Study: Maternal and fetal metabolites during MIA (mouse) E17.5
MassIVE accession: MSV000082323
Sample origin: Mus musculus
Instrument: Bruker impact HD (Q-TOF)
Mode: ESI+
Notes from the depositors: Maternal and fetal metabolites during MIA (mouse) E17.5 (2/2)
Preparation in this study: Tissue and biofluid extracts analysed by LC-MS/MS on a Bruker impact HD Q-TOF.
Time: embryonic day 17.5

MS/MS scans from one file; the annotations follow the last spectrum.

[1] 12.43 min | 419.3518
125.0585 10 C7H9O2+
141.0544 3
152.0756 2
153.0541 100 C8H9O3+
154.0577 5
419.3517 73 precursor
[2] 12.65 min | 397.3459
83.0841 5
95.0833 3
97.0639 7 C6H9O+
97.1002 6 C7H13+
109.0639 20 C7H9O+
109.1028 3
123.1174 3
135.1142 3
145.1007 7 C11H13+
157.1006 3 C12H13+
175.1465 4 C13H19+
215.1795 3 C16H23+
231.2108 3 C17H27+
271.2092 5
313.2549 6
371.2979 2
395.3250 4
397.3459 100 precursor
[3] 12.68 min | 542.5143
95.0858 2 C7H11+
238.2544 2
240.2660 2
252.2698 10
254.2472 5 C16H32NO+
256.2640 2
270.2783 20 C17H36NO+
271.2827 4
284.2969 2
288.2908 2
312.2898 3 C19H38NO2+
488.4819 2 C33H62NO+
506.4927 10 C33H64NO2+
507.4986 4
524.5039 43 C33H66NO3+
525.5057 14
526.5124 3
542.5147 100 precursor

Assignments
1 (419.3518): Likely formula C27H46O3 ([M+H]+, ion C27H47O3+).
Possible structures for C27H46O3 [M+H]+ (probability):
- CCCCCCCCCCCCCCCCCCCCC1=CC(=O)C=C(OC)C1=O (in silico) 0.08
- COc1c(O)cc(O)cc1CCC(C)CCCC(C)CCCC(C)CCC=C(C)C 0.04
- other 0.88
2 (397.3459): Ion formula C28H45O+; adduct and structure open. Class: Steroids and steroid derivatives. Estimated probability 0.92.
Possible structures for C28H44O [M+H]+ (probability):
- C=CC(C)CCCC(C)C1CCC2C3CCC4=CC(=O)CCC4(C)C3CCC12C 0.14
- ergosta-5,7,24(28)-trien-3beta-ol, C=C(CCC(C)C1CCC2C3=CC=C4CC(O)CCC4(C)C3CCC21C)C(C)C 0.10
- C=C(C)C(C)CCC(C)C1CCC2C3CCC4=CC(=O)CCC4(C)C3CCC12C 0.09
- CC(C)=C(C)CCC(C)C1CCC2C3CCC4=CC(=O)CCC4(C)C3CCC12C 0.07
- CC(C)C(C)C=CC(C)C1CCC2C3CCC4=CC(=O)CCC4(C)C3CCC12C 0.05
- other 0.55
3 (542.5143): Likely formula C33H67NO4 ([M+H]+, ion C33H68NO4+). Class: Sphingolipids. Estimated probability 0.97.
